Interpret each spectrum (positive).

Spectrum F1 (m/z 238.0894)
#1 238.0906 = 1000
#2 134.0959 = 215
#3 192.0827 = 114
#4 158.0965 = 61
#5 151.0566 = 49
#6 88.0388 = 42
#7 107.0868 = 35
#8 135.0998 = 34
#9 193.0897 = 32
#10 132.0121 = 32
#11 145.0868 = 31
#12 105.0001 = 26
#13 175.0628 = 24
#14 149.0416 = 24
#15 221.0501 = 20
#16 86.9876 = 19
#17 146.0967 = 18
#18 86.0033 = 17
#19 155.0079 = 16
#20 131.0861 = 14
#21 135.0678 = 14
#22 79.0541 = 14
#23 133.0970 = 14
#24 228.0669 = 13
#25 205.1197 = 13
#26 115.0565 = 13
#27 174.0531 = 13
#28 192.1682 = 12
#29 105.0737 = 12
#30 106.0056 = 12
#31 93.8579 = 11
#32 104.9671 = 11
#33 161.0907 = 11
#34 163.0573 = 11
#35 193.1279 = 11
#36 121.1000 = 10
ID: Peaks explained: 158.0965 C11H12N+, 149.0416 C9H9S+, 134.0959 C9H12N+, 132.0121 C4H6NO2S+, 105.0001 C3H5O2S+, 88.0388 C3H6NO2+. C12H16NO2S+; most likely C12H15NO2S as [M+H]+. No structure assigned. Retention 223 s.
Chance of each structure for C12H15NO2S [M+H]+: 2-(3,5-dimethylphenyl)-1,3-thiazolidine-4-carboxylic acid, Cc1cc(C)cc(C2NC(C(=O)O)CS2)c1 30%; 2-(3,4-dimethylphenyl)-1,3-thiazolidine-4-carboxylic acid, Cc1ccc(C2NC(C(=O)O)CS2)cc1C 27%; 2-(2,5-dimethylphenyl)-1,3-thiazolidine-4-carboxylic acid, Cc1ccc(C)c(C2NC(C(=O)O)CS2)c1 3%; other 40%

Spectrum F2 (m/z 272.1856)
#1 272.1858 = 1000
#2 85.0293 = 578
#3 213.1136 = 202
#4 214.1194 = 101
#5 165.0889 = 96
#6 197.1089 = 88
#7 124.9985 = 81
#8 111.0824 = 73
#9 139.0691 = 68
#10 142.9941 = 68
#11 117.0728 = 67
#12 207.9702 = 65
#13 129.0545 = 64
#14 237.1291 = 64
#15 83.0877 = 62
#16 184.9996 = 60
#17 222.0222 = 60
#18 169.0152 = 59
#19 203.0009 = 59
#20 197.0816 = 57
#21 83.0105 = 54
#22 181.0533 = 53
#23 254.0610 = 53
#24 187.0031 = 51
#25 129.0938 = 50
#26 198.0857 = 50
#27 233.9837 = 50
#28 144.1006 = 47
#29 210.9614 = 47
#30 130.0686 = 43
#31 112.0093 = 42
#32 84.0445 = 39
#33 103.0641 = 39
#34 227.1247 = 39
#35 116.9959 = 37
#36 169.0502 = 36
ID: Fragment formulas: 129.0545 C6H9O3+, 85.0293 C4H5O2+, 84.0445 C4H6NO+. acylcarnitine; CAR 7:1; C14H25NO4; [M+H]+. Retention 200 s.

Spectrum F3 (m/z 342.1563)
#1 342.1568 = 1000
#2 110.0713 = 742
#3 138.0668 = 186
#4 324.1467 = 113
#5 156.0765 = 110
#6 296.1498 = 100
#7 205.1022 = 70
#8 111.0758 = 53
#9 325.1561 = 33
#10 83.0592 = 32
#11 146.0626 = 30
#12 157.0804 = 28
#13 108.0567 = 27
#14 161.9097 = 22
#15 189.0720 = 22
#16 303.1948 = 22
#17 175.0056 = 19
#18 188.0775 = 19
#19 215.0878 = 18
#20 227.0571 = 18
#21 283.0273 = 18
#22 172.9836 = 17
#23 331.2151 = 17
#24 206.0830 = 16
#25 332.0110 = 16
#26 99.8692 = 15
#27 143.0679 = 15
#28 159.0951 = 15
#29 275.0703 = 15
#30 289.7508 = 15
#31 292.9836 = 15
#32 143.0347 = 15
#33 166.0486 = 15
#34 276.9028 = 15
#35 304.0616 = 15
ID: Assigned ions: 324.1467 C17H18N5O2+, 156.0765 C6H10N3O2+, 138.0668 C6H8N3O+, 110.0713 C5H8N3+. Level 3: C17H19N5O3 | [M+H]+ | His Trp from METLIN or isomer | c1(CC(NC(=O)C(N)Cc2c[nH]cn2)C(=O)O)c[nH]c2ccccc12. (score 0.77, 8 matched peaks). Retention 107 s.

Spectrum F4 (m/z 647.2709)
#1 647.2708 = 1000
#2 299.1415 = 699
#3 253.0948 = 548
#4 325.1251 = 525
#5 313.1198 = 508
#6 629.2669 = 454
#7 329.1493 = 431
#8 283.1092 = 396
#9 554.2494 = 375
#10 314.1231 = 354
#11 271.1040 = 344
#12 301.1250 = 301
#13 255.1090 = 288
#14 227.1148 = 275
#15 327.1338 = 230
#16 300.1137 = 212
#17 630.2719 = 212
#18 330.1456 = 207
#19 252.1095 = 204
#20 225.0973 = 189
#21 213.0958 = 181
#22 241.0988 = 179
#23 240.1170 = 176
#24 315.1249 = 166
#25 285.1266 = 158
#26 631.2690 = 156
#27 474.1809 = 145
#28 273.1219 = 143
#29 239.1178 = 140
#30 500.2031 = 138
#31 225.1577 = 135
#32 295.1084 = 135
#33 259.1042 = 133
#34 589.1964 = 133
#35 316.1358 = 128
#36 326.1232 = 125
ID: No confident match or formula. Retention 302 s.

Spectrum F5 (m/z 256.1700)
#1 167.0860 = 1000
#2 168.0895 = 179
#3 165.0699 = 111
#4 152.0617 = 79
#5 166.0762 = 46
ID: The ion is C17H22NO+. Class: Benzene and substituted derivatives. Retention 264 s.

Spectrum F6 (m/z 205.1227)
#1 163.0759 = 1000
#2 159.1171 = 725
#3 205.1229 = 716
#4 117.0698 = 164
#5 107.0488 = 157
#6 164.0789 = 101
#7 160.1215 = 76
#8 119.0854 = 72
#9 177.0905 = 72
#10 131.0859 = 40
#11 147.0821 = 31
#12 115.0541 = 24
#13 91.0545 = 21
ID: Fragments: 163.0759 C10H11O2+, 159.1171 C12H15+. The ion is C13H17O2+. Class: Phenylpropanoic acids. Retention 257 s.

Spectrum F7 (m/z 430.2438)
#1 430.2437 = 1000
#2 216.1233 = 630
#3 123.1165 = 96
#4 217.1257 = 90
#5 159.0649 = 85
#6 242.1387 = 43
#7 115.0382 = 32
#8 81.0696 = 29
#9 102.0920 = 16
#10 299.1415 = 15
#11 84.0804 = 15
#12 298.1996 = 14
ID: Assigned ions: 216.1233 C10H18NO4+, 159.0649 C7H11O4+, 123.1165 C9H15+. C21H36NO8+; most likely C21H35NO8 as [M+H]+. No structure assigned. Class: Carboxylic acids and derivatives. Retention 211 s.
Chance of each structure for C21H35NO8 [M+H]+: COC(=O)CCC(=O)OCCN1C(C)(C)CC(OC(=O)CCC(=O)OC)CC1(C)C 55%; other 45%

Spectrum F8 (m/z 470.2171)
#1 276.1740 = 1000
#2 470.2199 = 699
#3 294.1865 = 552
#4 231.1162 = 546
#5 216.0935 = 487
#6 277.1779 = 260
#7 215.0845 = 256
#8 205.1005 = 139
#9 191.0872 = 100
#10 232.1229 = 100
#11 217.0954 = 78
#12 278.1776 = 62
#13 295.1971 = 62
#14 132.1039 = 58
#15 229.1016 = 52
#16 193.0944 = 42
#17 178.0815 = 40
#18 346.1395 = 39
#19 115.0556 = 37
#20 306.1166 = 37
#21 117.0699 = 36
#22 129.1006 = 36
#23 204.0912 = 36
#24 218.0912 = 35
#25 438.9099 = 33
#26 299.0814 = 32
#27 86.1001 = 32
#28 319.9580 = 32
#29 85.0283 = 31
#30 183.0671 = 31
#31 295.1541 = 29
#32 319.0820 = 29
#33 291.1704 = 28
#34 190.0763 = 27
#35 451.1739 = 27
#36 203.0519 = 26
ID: C26H32NO7+; most likely C26H31NO7 as [M+H]+. No structure assigned. Retention 201 s.
Chance of each structure for C26H31NO7 [M+H]+: CN(C)CCC=C1c2ccccc2CC(OC2OC(C(=O)O)C(O)C(O)C2O)c2ccccc21 (in silico) 18%; C[N+](C)(CCC=C1c2ccccc2CC(O)c2ccccc21)C1OC(C(=O)[O-])C(O)C(O)C1O 9%; other 73%

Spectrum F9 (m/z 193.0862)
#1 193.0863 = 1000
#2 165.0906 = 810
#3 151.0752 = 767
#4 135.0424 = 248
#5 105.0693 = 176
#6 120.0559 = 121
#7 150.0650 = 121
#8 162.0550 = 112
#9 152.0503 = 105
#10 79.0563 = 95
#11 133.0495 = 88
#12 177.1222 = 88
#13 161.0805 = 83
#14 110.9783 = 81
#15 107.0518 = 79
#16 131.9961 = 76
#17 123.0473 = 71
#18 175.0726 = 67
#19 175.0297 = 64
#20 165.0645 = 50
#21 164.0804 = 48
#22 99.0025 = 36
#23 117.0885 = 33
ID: The ion is C11H13O3+. Another ion of the same compound would help confirm this. Retention 269 s.

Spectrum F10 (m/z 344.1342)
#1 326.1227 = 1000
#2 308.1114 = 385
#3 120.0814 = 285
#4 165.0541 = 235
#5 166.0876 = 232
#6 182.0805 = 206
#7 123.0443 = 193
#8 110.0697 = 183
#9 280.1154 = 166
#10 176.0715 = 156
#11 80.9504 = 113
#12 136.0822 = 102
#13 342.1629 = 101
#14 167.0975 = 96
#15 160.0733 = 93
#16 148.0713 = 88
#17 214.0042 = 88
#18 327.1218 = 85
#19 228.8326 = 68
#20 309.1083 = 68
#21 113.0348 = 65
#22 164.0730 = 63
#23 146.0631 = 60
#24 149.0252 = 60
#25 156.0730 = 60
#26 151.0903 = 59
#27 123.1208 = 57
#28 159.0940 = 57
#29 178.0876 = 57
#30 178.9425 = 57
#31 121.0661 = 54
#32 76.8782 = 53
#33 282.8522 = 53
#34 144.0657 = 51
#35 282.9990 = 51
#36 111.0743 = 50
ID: Assigned ions: 326.1227 C15H20NO7+, 182.0805 C9H12NO3+, 165.0541 C9H9O3+, 120.0814 C8H10N+. The ion is C15H22NO8+. Retention 38 s.

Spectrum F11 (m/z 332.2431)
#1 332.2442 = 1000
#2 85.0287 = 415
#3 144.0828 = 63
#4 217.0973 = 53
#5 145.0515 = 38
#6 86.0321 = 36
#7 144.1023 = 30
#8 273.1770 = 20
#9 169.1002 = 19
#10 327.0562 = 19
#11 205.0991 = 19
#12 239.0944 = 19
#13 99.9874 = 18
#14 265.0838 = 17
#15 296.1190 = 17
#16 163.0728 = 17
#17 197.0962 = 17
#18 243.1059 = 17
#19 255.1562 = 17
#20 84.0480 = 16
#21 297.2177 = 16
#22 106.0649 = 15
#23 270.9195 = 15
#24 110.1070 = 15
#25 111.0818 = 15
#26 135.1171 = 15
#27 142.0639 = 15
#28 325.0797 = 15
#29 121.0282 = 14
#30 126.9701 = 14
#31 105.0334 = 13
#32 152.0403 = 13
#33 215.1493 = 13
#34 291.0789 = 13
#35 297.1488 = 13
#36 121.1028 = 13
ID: Fragments: 144.1023 C7H14NO2+, 85.0287 C4H5O2+. Lipid: CAR 10:0;O (C17H33NO5, [M+H]+). Retention 277 s.

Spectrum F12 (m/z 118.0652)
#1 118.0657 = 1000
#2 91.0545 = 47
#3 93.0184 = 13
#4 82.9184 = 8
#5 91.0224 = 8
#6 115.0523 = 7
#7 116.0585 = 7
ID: The ion is C8H8N+. Retention 128 s.

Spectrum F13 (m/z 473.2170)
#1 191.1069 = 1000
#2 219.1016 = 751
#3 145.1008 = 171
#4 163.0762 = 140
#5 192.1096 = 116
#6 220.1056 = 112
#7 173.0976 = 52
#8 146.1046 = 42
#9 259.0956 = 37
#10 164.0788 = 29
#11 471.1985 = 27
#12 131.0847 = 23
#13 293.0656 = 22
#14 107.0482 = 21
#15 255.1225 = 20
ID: Assigned ions: 219.1016 C13H15O3+, 191.1069 C12H15O2+, 145.1008 C11H13+. The ion is C26H33O8+. Class: Phenylpropanoic acids. Retention 267 s.

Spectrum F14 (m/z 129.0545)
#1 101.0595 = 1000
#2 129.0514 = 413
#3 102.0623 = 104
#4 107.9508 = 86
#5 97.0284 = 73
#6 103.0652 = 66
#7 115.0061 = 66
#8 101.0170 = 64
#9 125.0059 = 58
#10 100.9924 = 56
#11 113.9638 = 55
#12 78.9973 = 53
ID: Peaks explained: 101.0595 C5H9O2+, 97.0284 C5H5O2+. C6H9O3+; most likely C6H8O3 as [M+H]+. No structure assigned. Retention 193 s.
Chance of each structure for C6H8O3 [M+H]+: Furaneol, CC1=C(O)C(=O)C(C)O1 30%; 5-methylperoxypenta-2,4-dienal, COOC=CC=CC=O 5%; [(E)-4-oxopent-2-en-3-yl] formate, CC=C(OC=O)C(C)=O 5%; 3-methoxy-4-oxopent-2-enal, COC(=CC=O)C(C)=O 3%; other 57%

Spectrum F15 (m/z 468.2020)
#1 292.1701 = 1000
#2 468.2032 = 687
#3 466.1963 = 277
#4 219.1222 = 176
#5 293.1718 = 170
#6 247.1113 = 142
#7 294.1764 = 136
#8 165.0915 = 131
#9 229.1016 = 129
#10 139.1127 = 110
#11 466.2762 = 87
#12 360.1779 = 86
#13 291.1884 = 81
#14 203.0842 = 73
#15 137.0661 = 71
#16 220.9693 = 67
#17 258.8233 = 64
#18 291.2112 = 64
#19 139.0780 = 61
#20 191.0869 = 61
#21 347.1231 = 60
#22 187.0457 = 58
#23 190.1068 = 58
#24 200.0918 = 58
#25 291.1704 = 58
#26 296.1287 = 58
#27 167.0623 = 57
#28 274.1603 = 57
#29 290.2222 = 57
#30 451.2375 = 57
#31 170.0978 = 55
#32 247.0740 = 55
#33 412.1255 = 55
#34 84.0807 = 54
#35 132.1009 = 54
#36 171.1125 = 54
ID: The ion is C26H30NO7+. Retention 233 s.

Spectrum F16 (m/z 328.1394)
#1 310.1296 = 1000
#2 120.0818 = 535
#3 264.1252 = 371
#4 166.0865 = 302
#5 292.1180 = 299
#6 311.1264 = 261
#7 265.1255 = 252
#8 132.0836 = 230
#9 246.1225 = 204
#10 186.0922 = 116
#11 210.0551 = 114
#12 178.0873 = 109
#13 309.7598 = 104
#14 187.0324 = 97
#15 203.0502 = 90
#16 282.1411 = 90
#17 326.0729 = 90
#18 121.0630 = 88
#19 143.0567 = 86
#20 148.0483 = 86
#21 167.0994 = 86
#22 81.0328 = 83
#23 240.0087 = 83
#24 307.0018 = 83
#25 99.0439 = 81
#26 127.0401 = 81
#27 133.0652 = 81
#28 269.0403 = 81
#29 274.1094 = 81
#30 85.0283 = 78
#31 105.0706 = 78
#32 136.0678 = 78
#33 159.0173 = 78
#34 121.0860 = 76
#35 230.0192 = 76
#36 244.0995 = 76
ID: C15H22NO7+; most likely C15H21NO7 as [M+H]+. No structure assigned. Retention 54 s.
Chance of each structure for C15H21NO7 [M+H]+: O=CC(NC(Cc1ccccc1)C(=O)O)C(O)C(O)C(O)CO 10%; other 90%

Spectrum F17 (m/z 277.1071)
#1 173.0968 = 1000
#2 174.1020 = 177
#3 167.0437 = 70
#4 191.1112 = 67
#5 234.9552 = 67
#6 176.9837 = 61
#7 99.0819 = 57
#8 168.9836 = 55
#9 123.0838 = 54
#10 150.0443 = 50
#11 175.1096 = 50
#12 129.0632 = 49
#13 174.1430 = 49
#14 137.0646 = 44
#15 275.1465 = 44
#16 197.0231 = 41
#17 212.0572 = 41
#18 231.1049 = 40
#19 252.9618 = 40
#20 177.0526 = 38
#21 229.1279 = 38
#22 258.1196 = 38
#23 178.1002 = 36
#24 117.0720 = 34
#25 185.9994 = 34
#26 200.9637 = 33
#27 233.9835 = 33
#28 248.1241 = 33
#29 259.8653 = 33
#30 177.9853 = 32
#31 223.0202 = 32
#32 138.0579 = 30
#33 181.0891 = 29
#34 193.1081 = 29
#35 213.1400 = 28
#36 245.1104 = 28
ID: The ion is C15H17O5+. Retention 283 s.

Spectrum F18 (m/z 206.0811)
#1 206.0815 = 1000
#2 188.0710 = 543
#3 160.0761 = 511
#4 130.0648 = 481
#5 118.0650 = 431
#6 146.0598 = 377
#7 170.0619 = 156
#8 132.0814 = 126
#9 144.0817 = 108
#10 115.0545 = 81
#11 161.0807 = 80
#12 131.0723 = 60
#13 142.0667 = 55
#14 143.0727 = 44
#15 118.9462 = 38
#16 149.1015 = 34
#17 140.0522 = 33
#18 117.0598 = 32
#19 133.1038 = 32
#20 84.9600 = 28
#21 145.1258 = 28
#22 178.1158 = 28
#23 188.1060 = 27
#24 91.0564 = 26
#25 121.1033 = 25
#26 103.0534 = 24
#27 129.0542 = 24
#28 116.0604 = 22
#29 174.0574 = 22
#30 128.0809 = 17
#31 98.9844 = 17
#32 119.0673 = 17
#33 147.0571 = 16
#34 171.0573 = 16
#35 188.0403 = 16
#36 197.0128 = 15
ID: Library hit: Indolelactic acid; C11H11NO3; [M+H]+; O=C(O)C(O)Cc1c[nH]c2ccccc12. Belongs to Organoheterocyclic compounds / Indoles and derivatives. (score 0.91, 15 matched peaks). Retention 194 s.

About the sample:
Sample origin: Homo sapiens
MS platform: maXis 4G
Preparation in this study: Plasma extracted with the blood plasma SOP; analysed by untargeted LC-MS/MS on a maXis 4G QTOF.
Clinical group: healthy
Material: blood plasma
Project: Nobel twin study blood plasma
